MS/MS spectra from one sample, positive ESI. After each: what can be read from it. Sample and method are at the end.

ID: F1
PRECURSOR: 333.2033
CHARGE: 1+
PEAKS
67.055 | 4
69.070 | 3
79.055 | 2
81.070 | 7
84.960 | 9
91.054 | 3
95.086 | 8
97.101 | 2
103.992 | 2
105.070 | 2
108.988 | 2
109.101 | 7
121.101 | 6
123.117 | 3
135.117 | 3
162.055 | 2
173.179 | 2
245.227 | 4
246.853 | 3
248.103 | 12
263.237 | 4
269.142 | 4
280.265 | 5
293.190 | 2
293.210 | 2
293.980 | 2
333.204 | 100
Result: The ion is C18H30NaO4+. Another ion of the same compound would help confirm this. Estimated probability 0.94. Observed at 383 s.
Peak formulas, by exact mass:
- m/z 333.204 C18H30NaO4+ precursor
- m/z 248.103 C12H17NaO4+•
- m/z 135.117 C10H15+
- m/z 123.117 C9H15+
- m/z 121.101 C9H13+
- m/z 109.101 C8H13+
- m/z 105.070 C8H9+
- m/z 97.101 C7H13+
- m/z 95.086 C7H11+
- m/z 91.054 C7H7+
- m/z 81.070 C6H9+
- m/z 79.055 C6H7+
- m/z 69.070 C5H9+
- m/z 67.055 C5H7+

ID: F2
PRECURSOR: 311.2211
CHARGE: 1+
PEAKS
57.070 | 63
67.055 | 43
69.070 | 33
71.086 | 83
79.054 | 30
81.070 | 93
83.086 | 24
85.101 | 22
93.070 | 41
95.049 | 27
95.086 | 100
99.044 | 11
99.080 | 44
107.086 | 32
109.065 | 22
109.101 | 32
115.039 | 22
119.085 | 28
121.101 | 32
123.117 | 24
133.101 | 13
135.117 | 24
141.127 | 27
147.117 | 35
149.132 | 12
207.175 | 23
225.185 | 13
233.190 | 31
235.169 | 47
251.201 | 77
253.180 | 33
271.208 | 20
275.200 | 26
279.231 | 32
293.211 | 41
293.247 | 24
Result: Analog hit: 8-hydroxy-8-(3-octyloxiran-2-yl)octanoic acid | CCCCCCCCC1OC1C(O)CCCCCCC(=O)O | [M+H-2H2O]+ | delta +31.9898 | +O2. (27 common, 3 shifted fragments) Ion formula C18H31O4+. The link is tentative. Observed at 381 s.
Peak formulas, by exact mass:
- m/z 293.211 C18H29O3+ (H2O lost)
- m/z 275.200 C18H27O2+ (2 H2O lost)
- m/z 251.201 C16H27O2+ (C2H4O2 lost)
- m/z 149.132 C11H17+
- m/z 147.117 C11H15+
- m/z 141.127 C9H17O+
- m/z 135.117 C10H15+
- m/z 133.101 C10H13+
- m/z 123.117 C9H15+
- m/z 121.101 C9H13+
- m/z 119.085 C9H11+
- m/z 109.101 C8H13+
- m/z 109.065 C7H9O+
- m/z 107.086 C8H11+
- m/z 99.044 C5H7O2+
- m/z 95.086 C7H11+
- m/z 93.070 C7H9+
- m/z 85.101 C6H13+
- m/z 83.086 C6H11+
- m/z 81.070 C6H9+
- m/z 79.054 C6H7+
- m/z 71.086 C5H11+
- m/z 69.070 C5H9+
- m/z 67.055 C5H7+
- m/z 57.070 C4H9+

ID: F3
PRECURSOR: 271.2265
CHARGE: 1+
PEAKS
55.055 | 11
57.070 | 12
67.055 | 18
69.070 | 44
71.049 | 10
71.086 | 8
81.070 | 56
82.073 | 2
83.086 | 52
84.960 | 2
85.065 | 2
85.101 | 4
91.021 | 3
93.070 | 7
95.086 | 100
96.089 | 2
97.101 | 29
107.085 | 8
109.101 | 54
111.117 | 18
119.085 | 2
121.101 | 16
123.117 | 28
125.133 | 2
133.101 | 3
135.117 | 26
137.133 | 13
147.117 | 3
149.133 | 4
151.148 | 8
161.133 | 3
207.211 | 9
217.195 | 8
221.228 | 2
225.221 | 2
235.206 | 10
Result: Level 3: related to the [M+H]+ ion of 8-hydroxy-8-(3-octyloxiran-2-yl)octanoic acid, CCCCCCCCC1OC1C(O)CCCCCCC(=O)O, with -C2H4O (-44.0262 Da). (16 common, 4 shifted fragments) Formula C16H30O3, [M+H]+. The link is tentative. Observed at 377 s.
Peak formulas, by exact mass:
- m/z 235.206 C16H27O+ (2 H2O lost)
- m/z 217.195 C16H25+ (3 H2O lost)
- m/z 137.133 C10H17+
- m/z 135.117 C10H15+
- m/z 133.101 C10H13+
- m/z 123.117 C9H15+
- m/z 121.101 C9H13+
- m/z 111.117 C8H15+
- m/z 109.101 C8H13+
- m/z 107.085 C8H11+
- m/z 97.101 C7H13+
- m/z 95.086 C7H11+
- m/z 93.070 C7H9+
- m/z 83.086 C6H11+
- m/z 81.070 C6H9+
- m/z 71.086 C5H11+
- m/z 69.070 C5H9+
- m/z 67.055 C5H7+
- m/z 57.070 C4H9+
- m/z 55.055 C4H7+

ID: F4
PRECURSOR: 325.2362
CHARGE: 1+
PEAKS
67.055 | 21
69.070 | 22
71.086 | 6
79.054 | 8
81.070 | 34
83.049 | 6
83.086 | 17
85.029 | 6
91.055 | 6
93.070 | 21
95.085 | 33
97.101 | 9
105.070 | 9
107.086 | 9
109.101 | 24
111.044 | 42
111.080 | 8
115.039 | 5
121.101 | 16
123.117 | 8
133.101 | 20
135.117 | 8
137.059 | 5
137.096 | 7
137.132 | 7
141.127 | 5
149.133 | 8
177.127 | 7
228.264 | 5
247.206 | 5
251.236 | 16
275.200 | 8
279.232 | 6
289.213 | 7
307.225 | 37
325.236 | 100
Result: The ion is C19H33O4+. Estimated probability 1.00. Observed at 360 s.
Peak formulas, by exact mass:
- m/z 325.236 C19H33O4+ precursor
- m/z 279.232 C18H31O2+ (CH2O2 lost)
- m/z 275.200 C18H27O2+ (CH6O2 lost)
- m/z 247.206 C17H27O+ (C2H6O3 lost)
- m/z 177.127 C12H17O+
- m/z 149.133 C11H17+
- m/z 141.127 C9H17O+
- m/z 137.132 C10H17+
- m/z 137.096 C9H13O+
- m/z 137.059 C8H9O2+
- m/z 135.117 C10H15+
- m/z 133.101 C10H13+
- m/z 123.117 C9H15+
- m/z 121.101 C9H13+
- m/z 115.039 C5H7O3+
- m/z 111.080 C7H11O+
- m/z 111.044 C6H7O2+
- m/z 109.101 C8H13+
- m/z 107.086 C8H11+
- m/z 105.070 C8H9+
- m/z 97.101 C7H13+
- m/z 95.085 C7H11+
- m/z 93.070 C7H9+
- m/z 91.055 C7H7+
- m/z 85.029 C4H5O2+
- m/z 83.086 C6H11+
- m/z 83.049 C5H7O+
- m/z 81.070 C6H9+
- m/z 79.054 C6H7+
- m/z 71.086 C5H11+
- m/z 69.070 C5H9+
- m/z 67.055 C5H7+

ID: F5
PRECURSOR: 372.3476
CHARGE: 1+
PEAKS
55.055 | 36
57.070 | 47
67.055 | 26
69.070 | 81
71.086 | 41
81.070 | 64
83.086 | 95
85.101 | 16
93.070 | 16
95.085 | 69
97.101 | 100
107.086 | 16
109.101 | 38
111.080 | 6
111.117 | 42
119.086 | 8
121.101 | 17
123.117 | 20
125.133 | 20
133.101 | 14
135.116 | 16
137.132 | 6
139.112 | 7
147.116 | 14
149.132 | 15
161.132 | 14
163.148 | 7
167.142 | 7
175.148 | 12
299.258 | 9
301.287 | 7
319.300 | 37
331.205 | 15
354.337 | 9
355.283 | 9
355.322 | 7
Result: The ion is C22H46NO3+. Estimated probability 0.99. Observed at 395 s.
Peak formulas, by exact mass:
- m/z 355.322 C22H43O3+ (NH3 lost)
- m/z 354.337 C22H44NO2+ (H2O lost)
- m/z 319.300 C22H39O+ (2 H2O + NH3 lost)
- m/z 299.258 C18H35O3+ (C4H11N lost)
- m/z 175.148 C13H19+
- m/z 163.148 C12H19+
- m/z 161.132 C12H17+
- m/z 149.132 C11H17+
- m/z 147.116 C11H15+
- m/z 139.112 C9H15O+
- m/z 137.132 C10H17+
- m/z 135.116 C10H15+
- m/z 133.101 C10H13+
- m/z 125.133 C9H17+
- m/z 123.117 C9H15+
- m/z 121.101 C9H13+
- m/z 119.086 C9H11+
- m/z 111.117 C8H15+
- m/z 111.080 C7H11O+
- m/z 109.101 C8H13+
- m/z 107.086 C8H11+
- m/z 97.101 C7H13+
- m/z 95.085 C7H11+
- m/z 93.070 C7H9+
- m/z 85.101 C6H13+
- m/z 83.086 C6H11+
- m/z 81.070 C6H9+
- m/z 71.086 C5H11+
- m/z 69.070 C5H9+
- m/z 67.055 C5H7+
- m/z 57.070 C4H9+
- m/z 55.055 C4H7+

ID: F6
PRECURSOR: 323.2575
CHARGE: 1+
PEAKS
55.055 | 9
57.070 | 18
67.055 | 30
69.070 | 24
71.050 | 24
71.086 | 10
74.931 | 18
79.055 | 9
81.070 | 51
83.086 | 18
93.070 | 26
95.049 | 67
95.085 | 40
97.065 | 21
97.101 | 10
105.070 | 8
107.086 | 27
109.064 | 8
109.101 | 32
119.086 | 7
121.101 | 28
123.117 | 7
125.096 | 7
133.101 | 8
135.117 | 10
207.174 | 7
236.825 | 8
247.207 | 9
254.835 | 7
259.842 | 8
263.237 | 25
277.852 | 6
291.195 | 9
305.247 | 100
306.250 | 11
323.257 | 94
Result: The ion is C20H35O3+. Estimated probability 0.99. Observed at 392 s.
Peak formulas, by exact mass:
- m/z 323.257 C20H35O3+ precursor
- m/z 305.247 C20H33O2+ (H2O lost)
- m/z 263.237 C18H31O+ (C2H4O2 lost)
- m/z 247.207 C17H27O+ (C3H8O2 lost)
- m/z 207.174 C14H23O+
- m/z 135.117 C10H15+
- m/z 133.101 C10H13+
- m/z 125.096 C8H13O+
- m/z 123.117 C9H15+
- m/z 121.101 C9H13+
- m/z 119.086 C9H11+
- m/z 109.101 C8H13+
- m/z 109.064 C7H9O+
- m/z 107.086 C8H11+
- m/z 105.070 C8H9+
- m/z 97.101 C7H13+
- m/z 97.065 C6H9O+
- m/z 95.085 C7H11+
- m/z 95.049 C6H7O+
- m/z 93.070 C7H9+
- m/z 83.086 C6H11+
- m/z 81.070 C6H9+
- m/z 79.055 C6H7+
- m/z 71.086 C5H11+
- m/z 71.050 C4H7O+
- m/z 69.070 C5H9+
- m/z 67.055 C5H7+
- m/z 57.070 C4H9+
- m/z 55.055 C4H7+

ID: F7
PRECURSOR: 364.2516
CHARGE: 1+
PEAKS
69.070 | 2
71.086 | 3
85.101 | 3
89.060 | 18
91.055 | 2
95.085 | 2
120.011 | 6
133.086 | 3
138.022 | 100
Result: Formula C18H37NO4S ([M+H]+), rings plus double bonds: 1. No structure assigned. Observed at 355 s.
Peak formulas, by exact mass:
- m/z 138.022 C3H8NO3S+
- m/z 120.011 C3H6NO2S+

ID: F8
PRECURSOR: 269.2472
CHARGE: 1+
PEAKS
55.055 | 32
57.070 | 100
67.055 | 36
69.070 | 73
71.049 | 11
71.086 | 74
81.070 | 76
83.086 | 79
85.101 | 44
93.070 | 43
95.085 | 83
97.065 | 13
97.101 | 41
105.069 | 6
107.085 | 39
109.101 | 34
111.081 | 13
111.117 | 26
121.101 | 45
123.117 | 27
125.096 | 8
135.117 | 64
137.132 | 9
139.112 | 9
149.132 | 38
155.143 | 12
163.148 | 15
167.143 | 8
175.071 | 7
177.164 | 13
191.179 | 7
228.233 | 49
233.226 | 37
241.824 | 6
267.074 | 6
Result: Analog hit: FA 14:1 | [M+H]+ | delta +42.0470 | +C3H6. (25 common, 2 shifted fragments) Likely C17H32O2, observed as [M+H]+. Reads as C3H6 more (longer chain). The link is tentative. Observed at 390 s.
Peak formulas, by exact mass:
- m/z 233.226 C17H29+ (2 H2O lost)
- m/z 191.179 C14H23+ (C3H10O2 lost)
- m/z 167.143 C11H19O+
- m/z 155.143 C10H19O+
- m/z 139.112 C9H15O+
- m/z 137.132 C10H17+
- m/z 135.117 C10H15+
- m/z 125.096 C8H13O+
- m/z 123.117 C9H15+
- m/z 121.101 C9H13+
- m/z 111.117 C8H15+
- m/z 111.081 C7H11O+
- m/z 109.101 C8H13+
- m/z 107.085 C8H11+
- m/z 105.069 C8H9+
- m/z 97.101 C7H13+
- m/z 97.065 C6H9O+
- m/z 95.085 C7H11+
- m/z 93.070 C7H9+
- m/z 85.101 C6H13+
- m/z 83.086 C6H11+
- m/z 81.070 C6H9+
- m/z 71.086 C5H11+
- m/z 71.049 C4H7O+
- m/z 69.070 C5H9+
- m/z 67.055 C5H7+
- m/z 57.070 C4H9+
- m/z 55.055 C4H7+

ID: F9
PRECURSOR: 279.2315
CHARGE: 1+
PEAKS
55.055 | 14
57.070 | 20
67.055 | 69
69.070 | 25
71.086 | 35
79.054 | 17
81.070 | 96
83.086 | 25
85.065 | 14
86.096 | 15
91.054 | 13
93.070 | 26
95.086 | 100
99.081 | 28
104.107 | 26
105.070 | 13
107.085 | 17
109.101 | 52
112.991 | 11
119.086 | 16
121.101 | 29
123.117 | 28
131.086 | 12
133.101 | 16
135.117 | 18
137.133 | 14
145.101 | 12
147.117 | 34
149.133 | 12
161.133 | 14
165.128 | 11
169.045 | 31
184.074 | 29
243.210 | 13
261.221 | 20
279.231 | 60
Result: C18H32O3, seen as [M+H-H2O]+: FA 18:2;O. Compound class: fatty acid. Observed at 368 s.
Peak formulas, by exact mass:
- m/z 279.231 C18H31O2+ precursor
- m/z 261.221 C18H29O+ (H2O lost)
- m/z 243.210 C18H27+ (2 H2O lost)
- m/z 165.128 C11H17O+
- m/z 161.133 C12H17+
- m/z 149.133 C11H17+
- m/z 147.117 C11H15+
- m/z 145.101 C11H13+
- m/z 137.133 C10H17+
- m/z 135.117 C10H15+
- m/z 133.101 C10H13+
- m/z 131.086 C10H11+
- m/z 123.117 C9H15+
- m/z 121.101 C9H13+
- m/z 119.086 C9H11+
- m/z 109.101 C8H13+
- m/z 107.085 C8H11+
- m/z 105.070 C8H9+
- m/z 99.081 C6H11O+
- m/z 95.086 C7H11+
- m/z 93.070 C7H9+
- m/z 91.054 C7H7+
- m/z 85.065 C5H9O+
- m/z 83.086 C6H11+
- m/z 81.070 C6H9+
- m/z 79.054 C6H7+
- m/z 71.086 C5H11+
- m/z 69.070 C5H9+
- m/z 67.055 C5H7+
- m/z 57.070 C4H9+
- m/z 55.055 C4H7+

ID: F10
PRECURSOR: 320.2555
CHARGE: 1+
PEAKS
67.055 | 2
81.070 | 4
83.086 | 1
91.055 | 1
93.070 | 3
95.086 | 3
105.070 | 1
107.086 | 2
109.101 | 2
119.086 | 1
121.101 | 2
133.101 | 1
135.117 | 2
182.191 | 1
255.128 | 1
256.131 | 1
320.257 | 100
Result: The ion is C18H35NNaO2+. Another ion of the same compound would help confirm this. Estimated probability 0.91. Observed at 396 s.
Peak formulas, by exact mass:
- m/z 320.257 C18H35NNaO2+ precursor
- m/z 182.191 C12H24N+
- m/z 135.117 C10H15+
- m/z 133.101 C10H13+
- m/z 121.101 C9H13+
- m/z 119.086 C9H11+
- m/z 109.101 C8H13+
- m/z 107.086 C8H11+
- m/z 105.070 C8H9+
- m/z 95.086 C7H11+
- m/z 93.070 C7H9+
- m/z 91.055 C7H7+
- m/z 83.086 C6H11+
- m/z 81.070 C6H9+
- m/z 67.055 C5H7+

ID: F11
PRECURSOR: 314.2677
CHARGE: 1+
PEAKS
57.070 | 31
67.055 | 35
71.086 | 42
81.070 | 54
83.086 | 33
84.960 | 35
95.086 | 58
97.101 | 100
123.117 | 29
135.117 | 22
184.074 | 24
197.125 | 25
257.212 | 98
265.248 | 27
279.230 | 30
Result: The ion is C18H36NO3+. Estimated probability 0.91. Observed at 393 s.
Candidates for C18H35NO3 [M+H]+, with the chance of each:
- N-palmitoylglycine, CCCCCCCCCCCCCCCC(=O)NCC(=O)O 0.30
- other 0.70
Peak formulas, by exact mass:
- m/z 257.212 C15H29O3+ (C3H7N lost)
- m/z 135.117 C10H15+
- m/z 123.117 C9H15+
- m/z 97.101 C7H13+
- m/z 95.086 C7H11+
- m/z 83.086 C6H11+
- m/z 81.070 C6H9+
- m/z 71.086 C5H11+
- m/z 67.055 C5H7+
- m/z 57.070 C4H9+

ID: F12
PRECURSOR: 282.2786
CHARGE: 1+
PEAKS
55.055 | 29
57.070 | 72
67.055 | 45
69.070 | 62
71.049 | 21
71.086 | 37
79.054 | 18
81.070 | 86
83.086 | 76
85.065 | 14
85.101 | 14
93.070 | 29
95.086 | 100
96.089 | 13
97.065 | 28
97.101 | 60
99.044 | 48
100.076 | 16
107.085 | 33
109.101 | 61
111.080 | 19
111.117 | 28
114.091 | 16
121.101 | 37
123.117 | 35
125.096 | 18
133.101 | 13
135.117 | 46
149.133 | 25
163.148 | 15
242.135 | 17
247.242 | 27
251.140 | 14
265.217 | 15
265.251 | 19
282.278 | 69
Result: The ion is C18H36NO+. Estimated probability 1.00. Observed at 381 s.
Peak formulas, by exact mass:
- m/z 282.278 C18H36NO+ precursor
- m/z 247.242 C18H31+ (H2O + NH3 lost)
- m/z 149.133 C11H17+
- m/z 135.117 C10H15+
- m/z 133.101 C10H13+
- m/z 125.096 C8H13O+
- m/z 123.117 C9H15+
- m/z 121.101 C9H13+
- m/z 114.091 C6H12NO+
- m/z 111.117 C8H15+
- m/z 111.080 C7H11O+
- m/z 109.101 C8H13+
- m/z 107.085 C8H11+
- m/z 100.076 C5H10NO+
- m/z 97.101 C7H13+
- m/z 97.065 C6H9O+
- m/z 95.086 C7H11+
- m/z 93.070 C7H9+
- m/z 85.101 C6H13+
- m/z 85.065 C5H9O+
- m/z 83.086 C6H11+
- m/z 81.070 C6H9+
- m/z 79.054 C6H7+
- m/z 71.086 C5H11+
- m/z 71.049 C4H7O+
- m/z 69.070 C5H9+
- m/z 67.055 C5H7+
- m/z 57.070 C4H9+
- m/z 55.055 C4H7+

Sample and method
Source: Mus musculus
Acquired on: Q Exactive
Run details: treatment: control (no sleep deprivation); health: healthy; material: serum; method: C18 reverse phase, positive mode, Q Exactive; extract: methanol-water (4:1); strain: C57BL/6N
Dataset: ONR Primary - plasma
Accession: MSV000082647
